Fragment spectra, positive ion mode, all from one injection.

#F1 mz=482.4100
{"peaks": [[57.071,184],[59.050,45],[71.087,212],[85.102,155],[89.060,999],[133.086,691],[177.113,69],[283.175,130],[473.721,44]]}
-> C25H56NO7+; most likely C25H52O7 as [M+NH4]+. No structure assigned. Class: Organooxygen compounds. Observed at 4678 s.
Chance of each structure for C25H52O7 [M+NH4]+: CCCCCCCCCCCCCOCCOCCOCCOCCOCCOCCO, p=0.30 | CC(C)CCCCCCCCCCOCCOCCOCCOCCOCCOCCO, p=0.11 | not listed, p=0.59
Fragment ions: 283.175 C12H27O7+ | 85.102 C6H13+ | 71.087 C5H11+ | 59.050 C3H7O+ | 57.071 C4H9+

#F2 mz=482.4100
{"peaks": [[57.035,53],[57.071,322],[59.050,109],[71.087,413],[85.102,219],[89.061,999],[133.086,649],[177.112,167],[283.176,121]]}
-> C25H56NO7+; most likely C25H52O7 as [M+NH4]+. No structure assigned. Class: Organooxygen compounds. Observed at 4672 s.
Chance of each structure for C25H52O7 [M+NH4]+: CCCCCCCCCCCCCOCCOCCOCCOCCOCCOCCO, p=0.30 | CC(C)CCCCCCCCCCOCCOCCOCCOCCOCCOCCO, p=0.11 | not listed, p=0.59
Fragment ions: 283.176 C12H27O7+ | 85.102 C6H13+ | 71.087 C5H11+ | 59.050 C3H7O+ | 57.071 C4H9+ | 57.035 C3H5O+

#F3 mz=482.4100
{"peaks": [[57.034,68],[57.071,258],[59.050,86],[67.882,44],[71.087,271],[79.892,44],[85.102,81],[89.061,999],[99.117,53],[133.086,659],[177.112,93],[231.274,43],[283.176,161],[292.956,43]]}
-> C25H56NO7+; most likely C25H52O7 as [M+NH4]+. No structure assigned. Class: Organooxygen compounds. Observed at 4676 s.
Chance of each structure for C25H52O7 [M+NH4]+: CCCCCCCCCCCCCOCCOCCOCCOCCOCCOCCO, p=0.30 | CC(C)CCCCCCCCCCOCCOCCOCCOCCOCCOCCO, p=0.11 | not listed, p=0.59
Fragment ions: 283.176 C12H27O7+ | 99.117 C7H15+ | 85.102 C6H13+ | 71.087 C5H11+ | 59.050 C3H7O+ | 57.071 C4H9+ | 57.034 C3H5O+

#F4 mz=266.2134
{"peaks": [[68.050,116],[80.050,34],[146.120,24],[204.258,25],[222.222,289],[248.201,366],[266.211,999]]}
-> C16H28NO2+; most likely C16H27NO2 as [M+H]+. No structure assigned. Observed at 4672 s.
Fragment ions: 266.211 precursor | 248.201 C16H26NO+ (loss of H2O) | 222.222 C15H28N+ (loss of CO2) | 80.050 C5H6N+ | 68.050 C4H6N+

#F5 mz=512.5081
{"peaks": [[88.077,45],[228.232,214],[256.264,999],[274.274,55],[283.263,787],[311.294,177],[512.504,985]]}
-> The ion is C32H66NO3+. Observed at 4673 s.
Fragment ions: 512.504 precursor | 311.294 C20H39O2+ | 283.263 C18H35O2+ | 274.274 C16H36NO2+ | 256.264 C16H34NO+ | 228.232 C14H30NO+ | 88.077 C4H10NO+

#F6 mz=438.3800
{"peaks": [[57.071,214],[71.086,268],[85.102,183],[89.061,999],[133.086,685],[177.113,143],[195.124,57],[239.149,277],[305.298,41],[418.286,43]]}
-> C23H52NO6+; most likely C23H48O6 as [M+NH4]+. No structure assigned. Class: Organooxygen compounds. Observed at 4679 s.
Chance of each structure for C23H48O6 [M+NH4]+: 2-[2-[2-[2-(2-tridecoxyethoxy)ethoxy]ethoxy]ethoxy]ethanol, CCCCCCCCCCCCCOCCOCCOCCOCCOCCO, p=0.30 | CCCCCCCCCCCC(C)OCCOCCOCCOCCOCCO (in silico), p=0.07 | not listed, p=0.63
Fragment ions: 239.149 C10H23O6+ | 195.124 C8H19O5+ | 85.102 C6H13+ | 71.086 C5H11+ | 57.071 C4H9+

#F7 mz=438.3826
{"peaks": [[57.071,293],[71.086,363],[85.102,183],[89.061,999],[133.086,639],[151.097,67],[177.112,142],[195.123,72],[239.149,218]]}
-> C23H52NO6+; most likely C23H48O6 as [M+NH4]+. No structure assigned. Class: Organooxygen compounds. Observed at 4671 s.
Chance of each structure for C23H48O6 [M+NH4]+: 2-[2-[2-[2-(2-tridecoxyethoxy)ethoxy]ethoxy]ethoxy]ethanol, CCCCCCCCCCCCCOCCOCCOCCOCCOCCO, p=0.30 | not listed, p=0.70
Fragment ions: 239.149 C10H23O6+ | 195.123 C8H19O5+ | 151.097 C6H15O4+ | 85.102 C6H13+ | 71.086 C5H11+ | 57.071 C4H9+

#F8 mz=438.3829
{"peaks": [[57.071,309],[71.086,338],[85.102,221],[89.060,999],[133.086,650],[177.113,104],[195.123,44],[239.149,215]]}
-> C23H52NO6+; most likely C23H48O6 as [M+NH4]+. No structure assigned. Class: Organooxygen compounds. Observed at 4674 s.
Chance of each structure for C23H48O6 [M+NH4]+: 2-[2-[2-[2-(2-tridecoxyethoxy)ethoxy]ethoxy]ethoxy]ethanol, CCCCCCCCCCCCCOCCOCCOCCOCCOCCO, p=0.30 | not listed, p=0.70
Fragment ions: 239.149 C10H23O6+ | 195.123 C8H19O5+ | 85.102 C6H13+ | 71.086 C5H11+ | 57.071 C4H9+

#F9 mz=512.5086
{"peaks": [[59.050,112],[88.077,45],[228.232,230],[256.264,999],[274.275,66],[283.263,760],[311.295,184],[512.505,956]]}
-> The ion is C32H66NO3+. Observed at 4676 s.
Fragment ions: 512.505 precursor | 311.295 C20H39O2+ | 283.263 C18H35O2+ | 274.275 C16H36NO2+ | 256.264 C16H34NO+ | 228.232 C14H30NO+ | 88.077 C4H10NO+ | 59.050 C3H7O+

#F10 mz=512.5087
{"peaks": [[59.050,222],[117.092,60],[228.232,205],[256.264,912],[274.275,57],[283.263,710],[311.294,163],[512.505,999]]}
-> The ion is C32H66NO3+. Observed at 4677 s.
Fragment ions: 512.505 precursor | 311.294 C20H39O2+ | 283.263 C18H35O2+ | 274.275 C16H36NO2+ | 256.264 C16H34NO+ | 228.232 C14H30NO+ | 117.092 C6H13O2+ | 59.050 C3H7O+

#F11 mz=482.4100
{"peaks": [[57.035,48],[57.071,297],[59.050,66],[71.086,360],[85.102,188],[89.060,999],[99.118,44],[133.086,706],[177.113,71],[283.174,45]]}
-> C25H56NO7+; most likely C25H52O7 as [M+NH4]+. No structure assigned. Class: Organooxygen compounds. Observed at 4673 s.
Chance of each structure for C25H52O7 [M+NH4]+: CCCCCCCCCCCCCOCCOCCOCCOCCOCCOCCO, p=0.30 | CC(C)CCCCCCCCCCOCCOCCOCCOCCOCCOCCO, p=0.11 | not listed, p=0.59
Fragment ions: 85.102 C6H13+ | 71.086 C5H11+ | 59.050 C3H7O+ | 57.071 C4H9+ | 57.035 C3H5O+

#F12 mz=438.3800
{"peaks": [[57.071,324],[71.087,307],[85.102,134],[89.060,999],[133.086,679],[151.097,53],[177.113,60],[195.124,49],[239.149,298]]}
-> C23H52NO6+; most likely C23H48O6 as [M+NH4]+. No structure assigned. Class: Organooxygen compounds. Observed at 4677 s.
Chance of each structure for C23H48O6 [M+NH4]+: 2-[2-[2-[2-(2-tridecoxyethoxy)ethoxy]ethoxy]ethoxy]ethanol, CCCCCCCCCCCCCOCCOCCOCCOCCOCCO, p=0.30 | CCCCCCCCCCCC(C)OCCOCCOCCOCCOCCO (in silico), p=0.07 | not listed, p=0.63
Fragment ions: 239.149 C10H23O6+ | 195.124 C8H19O5+ | 151.097 C6H15O4+ | 85.102 C6H13+ | 71.087 C5H11+ | 57.071 C4H9+

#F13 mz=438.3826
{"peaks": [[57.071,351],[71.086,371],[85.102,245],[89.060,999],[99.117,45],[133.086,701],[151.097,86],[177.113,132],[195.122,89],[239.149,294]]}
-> C23H52NO6+; most likely C23H48O6 as [M+NH4]+. No structure assigned. Class: Organooxygen compounds. Observed at 4673 s.
Chance of each structure for C23H48O6 [M+NH4]+: 2-[2-[2-[2-(2-tridecoxyethoxy)ethoxy]ethoxy]ethoxy]ethanol, CCCCCCCCCCCCCOCCOCCOCCOCCOCCO, p=0.30 | not listed, p=0.70
Fragment ions: 239.149 C10H23O6+ | 195.122 C8H19O5+ | 151.097 C6H15O4+ | 99.117 C7H15+ | 85.102 C6H13+ | 71.086 C5H11+ | 57.071 C4H9+

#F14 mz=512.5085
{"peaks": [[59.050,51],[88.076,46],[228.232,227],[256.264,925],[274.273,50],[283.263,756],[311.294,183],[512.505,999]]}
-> The ion is C32H66NO3+. Observed at 4674 s.
Fragment ions: 512.505 precursor | 311.294 C20H39O2+ | 283.263 C18H35O2+ | 256.264 C16H34NO+ | 228.232 C14H30NO+ | 88.076 C4H10NO+ | 59.050 C3H7O+

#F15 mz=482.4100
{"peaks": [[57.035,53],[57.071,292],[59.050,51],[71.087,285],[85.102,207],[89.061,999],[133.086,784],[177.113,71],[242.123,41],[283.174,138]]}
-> C25H56NO7+; most likely C25H52O7 as [M+NH4]+. No structure assigned. Class: Organooxygen compounds. Observed at 4674 s.
Chance of each structure for C25H52O7 [M+NH4]+: CCCCCCCCCCCCCOCCOCCOCCOCCOCCOCCO, p=0.30 | CC(C)CCCCCCCCCCOCCOCCOCCOCCOCCOCCO, p=0.11 | not listed, p=0.59
Fragment ions: 283.174 C12H27O7+ | 242.123 C8H20NO7+ | 85.102 C6H13+ | 71.087 C5H11+ | 57.071 C4H9+

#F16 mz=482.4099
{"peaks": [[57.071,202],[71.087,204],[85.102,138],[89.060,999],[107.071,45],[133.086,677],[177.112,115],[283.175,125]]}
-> C25H56NO7+; most likely C25H52O7 as [M+NH4]+. No structure assigned. Class: Organooxygen compounds. Observed at 4679 s.
Chance of each structure for C25H52O7 [M+NH4]+: CCCCCCCCCCCCCOCCOCCOCCOCCOCCOCCO, p=0.30 | CC(C)CCCCCCCCCCOCCOCCOCCOCCOCCOCCO, p=0.11 | not listed, p=0.59
Fragment ions: 283.175 C12H27O7+ | 107.071 C4H11O3+ | 85.102 C6H13+ | 71.087 C5H11+ | 57.071 C4H9+

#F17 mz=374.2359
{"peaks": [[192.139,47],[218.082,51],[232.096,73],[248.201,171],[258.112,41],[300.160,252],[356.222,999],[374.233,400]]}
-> C22H32NO4+; most likely C22H31NO4 as [M+H]+. No structure assigned. Observed at 4678 s.
Fragment ions: 374.233 precursor | 356.222 C22H30NO3+ (loss of H2O) | 300.160 C18H22NO3+ (loss of C4H10O) | 258.112 C15H16NO3+ | 248.201 C16H26NO+ | 232.096 C13H14NO3+ | 218.082 C12H12NO3+ | 192.139 C12H18NO+

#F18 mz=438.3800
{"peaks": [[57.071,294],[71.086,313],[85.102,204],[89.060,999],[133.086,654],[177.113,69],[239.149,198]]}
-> C23H52NO6+; most likely C23H48O6 as [M+NH4]+. No structure assigned. Class: Organooxygen compounds. Observed at 4676 s.
Chance of each structure for C23H48O6 [M+NH4]+: 2-[2-[2-[2-(2-tridecoxyethoxy)ethoxy]ethoxy]ethoxy]ethanol, CCCCCCCCCCCCCOCCOCCOCCOCCOCCO, p=0.30 | not listed, p=0.70
Fragment ions: 239.149 C10H23O6+ | 85.102 C6H13+ | 71.086 C5H11+ | 57.071 C4H9+

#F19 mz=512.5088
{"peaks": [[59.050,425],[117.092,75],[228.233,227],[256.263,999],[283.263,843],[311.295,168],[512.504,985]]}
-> The ion is C32H66NO3+. Observed at 4679 s.
Fragment ions: 512.504 precursor | 311.295 C20H39O2+ | 283.263 C18H35O2+ | 256.263 C16H34NO+ | 228.233 C14H30NO+ | 117.092 C6H13O2+ | 59.050 C3H7O+

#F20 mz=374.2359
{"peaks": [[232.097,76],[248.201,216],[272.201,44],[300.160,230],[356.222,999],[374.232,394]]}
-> C22H32NO4+; most likely C22H31NO4 as [M+H]+. No structure assigned. Observed at 4679 s.
Fragment ions: 374.232 precursor | 356.222 C22H30NO3+ (loss of H2O) | 300.160 C18H22NO3+ (loss of C4H10O) | 272.201 C18H26NO+ | 248.201 C16H26NO+ | 232.097 C13H14NO3+

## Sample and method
Organism: Streptomyces coelicolor
Acquired on: Diones UltiMate 3000
Preparation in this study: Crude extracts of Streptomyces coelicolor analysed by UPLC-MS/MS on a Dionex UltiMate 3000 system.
Data set: Streptomyces data August 2019
Accession: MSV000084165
